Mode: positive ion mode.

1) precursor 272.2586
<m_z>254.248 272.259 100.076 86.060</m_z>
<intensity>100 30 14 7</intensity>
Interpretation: Likely formula C16H33NO2 ([M+H]+, ion C16H34NO2+). Confidence 0.81. Elutes at 9.1 min.
Fragment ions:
86.060 C4H8NO+ (C12H26O lost)
100.076 C5H10NO+ (C11H24O lost)
254.248 C16H32NO+ (H2O lost)
272.259 precursor
Possible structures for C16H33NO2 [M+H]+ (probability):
CCCCCCCCCCCCN1CCOC(O)C1 (in silico), p=0.11
none of these, p=0.89

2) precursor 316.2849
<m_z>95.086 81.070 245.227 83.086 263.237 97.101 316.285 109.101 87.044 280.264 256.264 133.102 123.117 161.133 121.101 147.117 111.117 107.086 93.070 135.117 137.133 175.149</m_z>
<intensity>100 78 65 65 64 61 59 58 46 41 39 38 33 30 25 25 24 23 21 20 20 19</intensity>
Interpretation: Composition C18H38NO3+; not identified further. Confidence 1.00. Elutes at 9.4 min.
Fragment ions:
81.070 C6H9+
83.086 C6H11+
87.044 C4H7O2+
93.070 C7H9+
95.086 C7H11+
97.101 C7H13+
107.086 C8H11+
109.101 C8H13+
111.117 C8H15+
121.101 C9H13+ (C9H25NO3 lost)
123.117 C9H15+ (C9H23NO3 lost)
133.102 C10H13+ (C8H25NO3 lost)
135.117 C10H15+ (C8H23NO3 lost)
137.133 C10H17+ (C8H21NO3 lost)
147.117 C11H15+ (C7H23NO3 lost)
161.133 C12H17+ (C6H21NO3 lost)
245.227 C18H29+ (H9NO3 lost)
256.264 C16H34NO+ (C2H4O2 lost)
263.237 C18H31O+ (2 H2O + NH3 lost)
280.264 C18H34NO+ (2 H2O lost)
316.285 precursor

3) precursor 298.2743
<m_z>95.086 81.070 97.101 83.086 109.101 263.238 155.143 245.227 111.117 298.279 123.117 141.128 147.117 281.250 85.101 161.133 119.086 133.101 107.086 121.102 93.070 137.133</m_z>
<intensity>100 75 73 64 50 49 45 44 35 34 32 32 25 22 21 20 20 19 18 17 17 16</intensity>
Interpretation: Composition C18H36NO2+; not identified further. Likely class: Fatty Acyls. Confidence 1.00. Elutes at 9.5 min.
Fragment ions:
81.070 C6H9+
83.086 C6H11+
85.101 C6H13+
93.070 C7H9+
95.086 C7H11+
97.101 C7H13+
107.086 C8H11+ (C10H25NO2 lost)
109.101 C8H13+ (C10H23NO2 lost)
111.117 C8H15+ (C10H21NO2 lost)
119.086 C9H11+ (C9H25NO2 lost)
121.102 C9H13+ (C9H23NO2 lost)
123.117 C9H15+ (C9H21NO2 lost)
133.101 C10H13+ (C8H23NO2 lost)
137.133 C10H17+ (C8H19NO2 lost)
141.128 C9H17O+ (C9H19NO lost)
147.117 C11H15+ (C7H21NO2 lost)
155.143 C10H19O+ (C8H17NO lost)
161.133 C12H17+ (C6H19NO2 lost)
245.227 C18H29+ (2 H2O + NH3 lost)
263.238 C18H31O+ (H2O + NH3 lost)

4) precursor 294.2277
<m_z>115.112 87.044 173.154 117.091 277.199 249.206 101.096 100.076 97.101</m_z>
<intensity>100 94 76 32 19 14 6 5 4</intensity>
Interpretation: Likely formula C14H28O5 ([M+NH4]+, ion C14H32NO5+). Confidence 0.98. Elutes at 9.8 min.
Fragment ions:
87.044 C4H7O2+
97.101 C7H13+ (C7H19NO5 lost)
101.096 C6H13O+ (C8H19NO4 lost)
115.112 C7H15O+ (C7H17NO4 lost)
117.091 C6H13O2+ (C8H19NO3 lost)
173.154 C10H21O2+ (C4H11NO3 lost)
249.206 C13H29O4+ (CH3NO lost)
Possible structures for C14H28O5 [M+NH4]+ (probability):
2-[2-(2-butoxypropoxy)propoxy]propyl formate, CCCCOC(C)COC(C)COC(C)COC=O, p=0.09
CCCCOCC(C)OCC(C)OCC(C)OC=O (in silico), p=0.07
CCCCOCCCOCCCOCCCOC=O (in silico), p=0.03
2-[2-(2-butan-2-yloxypropoxy)propoxy]propyl formate, CCC(C)OC(C)COC(C)COC(C)COC=O, p=0.03
none of these, p=0.78

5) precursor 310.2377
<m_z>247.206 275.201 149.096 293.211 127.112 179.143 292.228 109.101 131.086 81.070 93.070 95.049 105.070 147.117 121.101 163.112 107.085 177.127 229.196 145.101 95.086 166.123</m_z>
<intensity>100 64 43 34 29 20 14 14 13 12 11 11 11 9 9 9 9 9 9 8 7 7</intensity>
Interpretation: Composition C18H32NO3+; not identified further. Confidence 1.00. Elutes at 9.9 min.
Fragment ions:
81.070 C6H9+
93.070 C7H9+
95.049 C6H7O+
95.086 C7H11+
105.070 C8H9+
107.085 C8H11+
109.101 C8H13+
121.101 C9H13+ (C9H19NO3 lost)
127.112 C8H15O+ (C10H17NO2 lost)
131.086 C10H11+ (C8H21NO3 lost)
145.101 C11H13+ (C7H19NO3 lost)
147.117 C11H15+ (C7H17NO3 lost)
149.096 C10H13O+ (C8H19NO2 lost)
163.112 C11H15O+ (C7H17NO2 lost)
166.123 C10H16NO+ (C8H16O2 lost)
177.127 C12H17O+ (C6H15NO2 lost)
179.143 C12H19O+ (C6H13NO2 lost)
229.196 C17H25+ (CH7NO3 lost)
247.206 C17H27O+ (CH5NO2 lost)
275.201 C18H27O2+ (H2O + NH3 lost)
292.228 C18H30NO2+ (H2O lost)
293.211 C18H29O3+ (NH3 lost)

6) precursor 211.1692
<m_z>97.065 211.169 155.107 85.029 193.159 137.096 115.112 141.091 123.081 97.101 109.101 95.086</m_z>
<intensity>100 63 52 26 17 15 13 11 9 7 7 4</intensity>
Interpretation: Composition C13H23O2+; not identified further. Confidence 1.00. Elutes at 9.9 min.
Fragment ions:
85.029 C4H5O2+ (C9H18 lost)
95.086 C7H11+ (C6H12O2 lost)
97.065 C6H9O+ (C7H14O lost)
97.101 C7H13+ (C6H10O2 lost)
109.101 C8H13+ (C5H10O2 lost)
115.112 C7H15O+ (C6H8O lost)
123.081 C8H11O+ (C5H12O lost)
137.096 C9H13O+ (C4H10O lost)
141.091 C8H13O2+ (C5H10 lost)
155.107 C9H15O2+ (C4H8 lost)
193.159 C13H21O+ (H2O lost)
211.169 precursor

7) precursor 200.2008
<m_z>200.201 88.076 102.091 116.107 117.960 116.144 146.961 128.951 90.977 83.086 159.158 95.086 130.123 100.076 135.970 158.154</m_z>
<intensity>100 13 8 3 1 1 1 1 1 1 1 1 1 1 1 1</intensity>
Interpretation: Likely formula C12H25NO ([M+H]+, ion C12H26NO+). Confidence 1.00. Elutes at 10.1 min.
Fragment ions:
83.086 C6H11+ (C6H15NO lost)
88.076 C4H10NO+ (C8H16 lost)
95.086 C7H11+ (C5H15NO lost)
100.076 C5H10NO+ (C7H16 lost)
102.091 C5H12NO+ (C7H14 lost)
116.107 C6H14NO+ (C6H12 lost)
116.144 C7H18N+ (C5H8O lost)
130.123 C7H16NO+ (C5H10 lost)
158.154 C9H20NO+ (C3H6 lost)
200.201 precursor
Possible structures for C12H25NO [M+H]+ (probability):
Dodecanamide, CCCCCCCCCCCC(N)=O, p=0.44
N,N-Dimethyldecanamide, CCCCCCCCCC(=O)N(C)C, p=0.05
none of these, p=0.51

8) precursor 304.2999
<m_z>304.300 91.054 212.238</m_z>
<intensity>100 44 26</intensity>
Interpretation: Composition C21H38N+; not identified further. Likely class: Benzene and substituted derivatives. Confidence 1.00. Elutes at 10.2 min.
Fragment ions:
91.054 C7H7+
212.238 C14H30N+ (C7H8 lost)
304.300 precursor

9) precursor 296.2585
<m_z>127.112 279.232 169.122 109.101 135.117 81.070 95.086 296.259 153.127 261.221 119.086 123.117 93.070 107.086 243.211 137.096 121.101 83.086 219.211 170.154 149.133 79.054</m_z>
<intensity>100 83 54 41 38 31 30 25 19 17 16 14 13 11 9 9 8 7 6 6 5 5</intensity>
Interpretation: Composition C18H34NO2+; not identified further. Confidence 0.98. Elutes at 10.2 min.
Fragment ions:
79.054 C6H7+
81.070 C6H9+
83.086 C6H11+
93.070 C7H9+
95.086 C7H11+
107.086 C8H11+ (C10H23NO2 lost)
109.101 C8H13+ (C10H21NO2 lost)
119.086 C9H11+ (C9H23NO2 lost)
121.101 C9H13+ (C9H21NO2 lost)
123.117 C9H15+ (C9H19NO2 lost)
127.112 C8H15O+ (C10H19NO lost)
135.117 C10H15+ (C8H19NO2 lost)
137.096 C9H13O+ (C9H21NO lost)
149.133 C11H17+ (C7H17NO2 lost)
153.127 C10H17O+ (C8H17NO lost)
169.122 C10H17O2+ (C8H17N lost)
170.154 C10H20NO+ (C8H14O lost)
219.211 C16H27+ (C2H7NO2 lost)
243.211 C18H27+ (2 H2O + NH3 lost)
261.221 C18H29O+ (H2O + NH3 lost)
279.232 C18H31O2+ (NH3 lost)
296.259 precursor

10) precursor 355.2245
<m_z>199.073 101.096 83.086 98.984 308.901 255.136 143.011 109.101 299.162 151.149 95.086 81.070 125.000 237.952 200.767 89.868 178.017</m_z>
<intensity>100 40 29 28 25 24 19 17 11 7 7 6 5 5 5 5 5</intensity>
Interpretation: Likely formula C16H35O6P ([M+H]+, ion C16H36O6P+). Likely class: Organic phosphoric acids and derivatives. Confidence 0.97. Elutes at 10.4 min.
Fragment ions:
81.070 C6H9+
83.086 C6H11+
95.086 C7H11+
98.984 H4O4P+
101.096 C6H13O+
109.101 C8H13+
125.000 C2H6O4P+
143.011 C2H8O5P+
151.149 C11H19+
199.073 C6H16O5P+ (C10H20O lost)
255.136 C10H24O5P+ (C6H12O lost)
299.162 C12H28O6P+ (C4H8 lost)
Possible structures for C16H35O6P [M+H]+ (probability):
CCCCOCCOP(=O)(OCCCC)OCCOCCCC (in silico), p=0.22
none of these, p=0.78

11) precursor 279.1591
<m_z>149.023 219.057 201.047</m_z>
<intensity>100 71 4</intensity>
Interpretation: Likely formula C16H22O4 ([M+H]+, ion C16H23O4+). Likely class: Benzene and substituted derivatives. Confidence 0.90. Elutes at 10.6 min.
Fragment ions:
149.023 C8H5O3+ (C8H18O lost)
Possible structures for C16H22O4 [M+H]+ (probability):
Dibutyl phthalate, CCCCOC(=O)c1ccccc1C(=O)OCCCC, p=0.27
Diisobutyl phthalate, CC(C)COC(=O)c1ccccc1C(=O)OCC(C)C, p=0.06
Octyl hydrogen phthalate, CCCCCCCCOC(=O)c1ccccc1C(=O)O, p=0.04
none of these, p=0.63

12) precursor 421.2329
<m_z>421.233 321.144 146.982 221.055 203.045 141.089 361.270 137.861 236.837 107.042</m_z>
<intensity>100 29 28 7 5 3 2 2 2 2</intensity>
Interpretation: Likely formula C18H39O7P ([M+Na]+, ion C18H39NaO7P+). Likely class: Organic phosphoric acids and derivatives. Confidence 1.00. Elutes at 10.6 min.
Fragment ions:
141.089 C6H14NaO2+
146.982 C2H5NaO4P+
203.045 C6H13NaO4P+
221.055 C6H15NaO5P+
321.144 C12H27NaO6P+ (C6H12O lost)
421.233 precursor
Possible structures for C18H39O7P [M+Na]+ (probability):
Tri(butoxyethyl)phosphate, CCCCOCCOP(=O)(OCCOCCCC)OCCOCCCC, p=0.17
none of these, p=0.83

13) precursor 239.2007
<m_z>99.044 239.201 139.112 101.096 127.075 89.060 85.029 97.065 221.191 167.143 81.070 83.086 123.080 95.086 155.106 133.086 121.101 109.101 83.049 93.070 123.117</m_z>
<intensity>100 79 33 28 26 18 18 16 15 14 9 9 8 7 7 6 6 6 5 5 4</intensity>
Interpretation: Composition C15H27O2+; not identified further. Confidence 1.00. Elutes at 10.6 min.
Fragment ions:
81.070 C6H9+ (C9H18O2 lost)
83.049 C5H7O+ (C10H20O lost)
83.086 C6H11+ (C9H16O2 lost)
85.029 C4H5O2+ (C11H22 lost)
93.070 C7H9+ (C8H18O2 lost)
95.086 C7H11+ (C8H16O2 lost)
97.065 C6H9O+ (C9H18O lost)
99.044 C5H7O2+ (C10H20 lost)
101.096 C6H13O+ (C9H14O lost)
109.101 C8H13+ (C7H14O2 lost)
121.101 C9H13+ (C6H14O2 lost)
123.080 C8H11O+ (C7H16O lost)
123.117 C9H15+ (C6H12O2 lost)
127.075 C7H11O2+ (C8H16 lost)
139.112 C9H15O+ (C6H12O lost)
155.106 C9H15O2+ (C6H12 lost)
167.143 C11H19O+ (C4H8O lost)
221.191 C15H25O+ (H2O lost)
239.201 precursor

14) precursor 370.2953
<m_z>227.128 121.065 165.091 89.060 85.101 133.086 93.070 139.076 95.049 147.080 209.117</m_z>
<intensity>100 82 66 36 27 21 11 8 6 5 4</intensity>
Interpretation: Likely formula C21H36O4 ([M+NH4]+, ion C21H40NO4+). Likely class: Phenol ethers. Confidence 0.99. Elutes at 10.7 min.
Fragment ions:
85.101 C6H13+
93.070 C7H9+
95.049 C6H7O+
121.065 C8H9O+
139.076 C8H11O2+
147.080 C10H11O+
165.091 C10H13O2+
227.128 C12H19O4+ (C9H21N lost)
Possible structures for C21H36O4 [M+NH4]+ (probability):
CCCCCCC(C)(C)c1ccc(OCCOCCOCCO)cc1, p=0.29
none of these, p=0.71

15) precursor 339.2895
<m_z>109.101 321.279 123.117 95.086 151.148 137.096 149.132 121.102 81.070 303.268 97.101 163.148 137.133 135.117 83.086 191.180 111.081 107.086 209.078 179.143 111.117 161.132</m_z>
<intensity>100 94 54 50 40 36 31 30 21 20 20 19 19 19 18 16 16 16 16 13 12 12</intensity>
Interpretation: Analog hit: FA 18:2 | [M+H]+ | delta +58.0419 | +C3H6O. 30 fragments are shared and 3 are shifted. Ion C21H39O3+, neutral C21H38O3. The scaffold is a hypothesis. Elutes at 10.8 min.
Fragment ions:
81.070 C6H9+
83.086 C6H11+
95.086 C7H11+
97.101 C7H13+
107.086 C8H11+
109.101 C8H13+
111.081 C7H11O+
111.117 C8H15+
121.102 C9H13+
123.117 C9H15+
135.117 C10H15+
137.096 C9H13O+
137.133 C10H17+
149.132 C11H17+ (C10H22O3 lost)
151.148 C11H19+ (C10H20O3 lost)
161.132 C12H17+ (C9H22O3 lost)
163.148 C12H19+ (C9H20O3 lost)
179.143 C12H19O+ (C9H20O2 lost)
303.268 C21H35O+ (2 H2O lost)
321.279 C21H37O2+ (H2O lost)

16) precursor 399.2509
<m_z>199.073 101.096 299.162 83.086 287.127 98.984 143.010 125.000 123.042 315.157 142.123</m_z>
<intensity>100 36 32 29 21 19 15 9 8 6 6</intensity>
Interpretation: [M+H]+ of C18H39O7P. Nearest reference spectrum Tri(butoxyethyl)phosphate, CCCCOCCOP(=O)(OCCOCCCC)OCCOCCCC; the fit is partial, so an isomer is as likely. Compound class: Organic phosphoric acids and derivatives. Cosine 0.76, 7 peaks. Elutes at 10.8 min.
Fragment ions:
83.086 C6H11+
98.984 H4O4P+
101.096 C6H13O+
125.000 C2H6O4P+
143.010 C2H8O5P+
199.073 C6H16O5P+
299.162 C12H28O6P+ (C6H12O lost)

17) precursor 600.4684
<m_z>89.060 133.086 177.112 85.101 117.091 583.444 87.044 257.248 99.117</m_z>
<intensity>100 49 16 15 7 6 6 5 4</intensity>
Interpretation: Likely formula C30H62O10 ([M+NH4]+, ion C30H66NO10+). Likely class: Organooxygen compounds. Confidence 0.96. Elutes at 10.9 min.
Fragment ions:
85.101 C6H13+
87.044 C4H7O2+
89.060 C4H9O2+
99.117 C7H15+
117.091 C6H13O2+
133.086 C6H13O3+
177.112 C8H17O4+
257.248 C16H33O2+
583.444 C30H63O10+ (NH3 lost)
Possible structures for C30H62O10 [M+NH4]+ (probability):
CCCCCCCCCCOCC(C)OCC(C)OCCOCCOCCOCCOCCOCCOCCO, p=0.51
Polidocanol, CCCCCCCCCCCCOCCOCCOCCOCCOCCOCCOCCOCCOCCO, p=0.03
none of these, p=0.46

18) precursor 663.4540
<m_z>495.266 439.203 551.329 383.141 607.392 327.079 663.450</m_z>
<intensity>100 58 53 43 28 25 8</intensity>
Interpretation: Level 2: Tris(2,4-di-tert-butylphenyl)phosphate | C42H63O4P | [M+H]+ | CC(C)(C)c1ccc(OP(=O)(Oc2ccc(C(C)(C)C)cc2C(C)(C)C)Oc2ccc(C(C)(C)C)cc2C(C)(C)C)c(C(C)(C)C)c1 A positional isomer or stereoisomer could give the same spectrum. (Organic phosphoric acids and derivatives). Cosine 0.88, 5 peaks. Elutes at 10.9 min.
Fragment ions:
383.141 C22H24O4P+
439.203 C26H32O4P+
495.266 C30H40O4P+ (C12H24 lost)
551.329 C34H48O4P+ (C8H16 lost)
607.392 C38H56O4P+ (C4H8 lost)
663.450 precursor

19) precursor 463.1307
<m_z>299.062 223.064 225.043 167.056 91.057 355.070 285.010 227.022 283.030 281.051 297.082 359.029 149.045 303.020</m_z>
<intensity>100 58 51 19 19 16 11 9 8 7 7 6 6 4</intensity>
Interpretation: Composition C23H22F3N2O3S+; not identified further. Confidence 0.92. Elutes at 10.9 min.
Fragment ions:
91.057 C4H11S+
297.082 C20H10FN2+ (C3H12F2O3S lost)
299.062 C16H13NO3S+•
303.020 C15H6F3N2S+ (C8H16O3 lost)
355.070 C19H13F2N2OS+ (C4H9FO2 lost)
359.029 C17H9F2N2O3S+ (C6H13F lost)

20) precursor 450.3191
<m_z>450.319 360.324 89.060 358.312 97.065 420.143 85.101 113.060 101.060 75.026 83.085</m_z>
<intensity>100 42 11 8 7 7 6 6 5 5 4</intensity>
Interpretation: Composition C24H45NNaO5+; not identified further. Another ion of the same compound would help confirm this. Confidence 0.94. Elutes at 10.9 min.
Fragment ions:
83.085 C6H11+
85.101 C6H13+
97.065 C6H9O+
101.060 C5H9O2+
113.060 C6H9O2+
358.312 C24H40NO+ (H5NaO4 lost)
360.324 C22H43NNaO+ (C2H2O4 lost)
450.319 precursor

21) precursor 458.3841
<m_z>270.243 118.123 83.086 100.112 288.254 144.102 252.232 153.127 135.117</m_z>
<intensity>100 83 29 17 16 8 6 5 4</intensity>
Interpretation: Composition C26H52NO5+; not identified further. Likely class: Fatty Acyls. Confidence 1.00. Elutes at 10.9 min.
Fragment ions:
83.086 C6H11+
100.112 C6H14N+
118.123 C6H16NO+
135.117 C10H15+
144.102 C7H14NO2+
153.127 C10H17O+
252.232 C16H30NO+
270.243 C16H32NO2+ (C10H20O3 lost)
288.254 C16H34NO3+ (C10H18O2 lost)

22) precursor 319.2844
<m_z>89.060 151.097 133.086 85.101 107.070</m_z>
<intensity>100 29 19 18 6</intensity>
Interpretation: Tentative: Triethylene Glycol Monododecyl Ether (C18H38O4, [M+H]+), C(CCCCCCCCCC)COCCOCCOCCO, or a close isomer. Branching and double-bond position are not determined by this spectrum. Elutes at 10.9 min.
Fragment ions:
85.101 C6H13+
107.070 C4H11O3+
151.097 C6H15O4+ (C12H24 lost)

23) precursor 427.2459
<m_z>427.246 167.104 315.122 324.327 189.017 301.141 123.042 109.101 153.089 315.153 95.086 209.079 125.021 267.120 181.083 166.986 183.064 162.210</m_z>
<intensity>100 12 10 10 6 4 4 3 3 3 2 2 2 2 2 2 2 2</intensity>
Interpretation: Likely formula C24H36O5 ([M+Na]+, ion C24H36NaO5+). Likely class: Benzene and substituted derivatives. Confidence 0.92. Elutes at 11.0 min.
Fragment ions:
95.086 C7H11+
109.101 C8H13+
123.042 C5H8NaO2+
125.021 C4H6NaO3+
153.089 C7H14NaO2+
167.104 C8H16NaO2+
181.083 C8H14NaO3+
189.017 C8H6NaO4+
209.079 C9H14NaO4+
267.120 C12H20NaO5+ (C12H16 lost)
301.141 C16H22NaO4+ (C8H14O lost)
315.122 C16H20NaO5+ (C8H16 lost)
427.246 precursor

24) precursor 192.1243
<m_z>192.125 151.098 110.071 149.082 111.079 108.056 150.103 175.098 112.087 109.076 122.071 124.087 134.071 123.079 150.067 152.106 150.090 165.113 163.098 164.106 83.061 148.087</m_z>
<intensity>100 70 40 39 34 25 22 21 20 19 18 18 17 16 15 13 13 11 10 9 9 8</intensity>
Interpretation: Composition C9H14N5+; not identified further. Confidence 0.98. Elutes at 11.0 min.
Fragment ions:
83.061 C4H7N2+ (C5H7N3 lost)
108.056 C5H6N3+ (C4H8N2 lost)
109.076 C6H9N2+ (C3H5N3 lost)
110.071 C5H8N3+ (C4H6N2 lost)
112.087 C5H10N3+ (C4H4N2 lost)
122.071 C6H8N3+ (C3H6N2 lost)
123.079 C6H9N3+•
124.087 C6H10N3+ (C3H4N2 lost)
134.071 C7H8N3+ (C2H6N2 lost)
148.087 C8H10N3+ (CH4N2 lost)
149.082 C7H9N4+ (C2H5N lost)
150.090 C7H10N4+•
150.103 C8H12N3+ (CH2N2 lost)
151.098 C7H11N4+ (C2H3N lost)
152.106 C7H12N4+•
163.098 C8H11N4+ (CH3N lost)
164.106 C8H12N4+•
165.113 C8H13N4+ (HCN lost)
175.098 C9H11N4+ (NH3 lost)
192.125 precursor

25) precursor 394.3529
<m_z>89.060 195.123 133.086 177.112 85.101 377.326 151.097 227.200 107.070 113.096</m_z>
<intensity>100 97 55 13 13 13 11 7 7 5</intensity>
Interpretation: Likely formula C21H44O5 ([M+NH4]+, ion C21H48NO5+). Likely class: Organooxygen compounds. Confidence 0.97. Elutes at 11.1 min.
Fragment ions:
85.101 C6H13+
107.070 C4H11O3+
113.096 C7H13O+
151.097 C6H15O4+
195.123 C8H19O5+ (C13H29N lost)
377.326 C21H45O5+ (NH3 lost)
Possible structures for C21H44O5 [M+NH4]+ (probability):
2-[2-[2-(2-tridecoxyethoxy)ethoxy]ethoxy]ethanol, CCCCCCCCCCCCCOCCOCCOCCOCCO, p=0.13
2-[2-[2-(2-tridecan-7-yloxyethoxy)ethoxy]ethoxy]ethanol, CCCCCCC(CCCCCC)OCCOCCOCCOCCO, p=0.06
CCCCCCCCCCCC(C)OCCOCCOCCOCCO (in silico), p=0.04
none of these, p=0.77

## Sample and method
Source given for the study: environmental samples
MS platform: Q Exactive
Preparation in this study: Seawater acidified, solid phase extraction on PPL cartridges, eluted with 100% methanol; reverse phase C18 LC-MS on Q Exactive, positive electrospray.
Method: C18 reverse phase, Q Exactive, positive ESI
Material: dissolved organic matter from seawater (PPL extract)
Extract: solid phase extraction (PPL), methanol
Data set: Lab ETNP 2017 and 2018
Tags: DOM, marine metabolomes
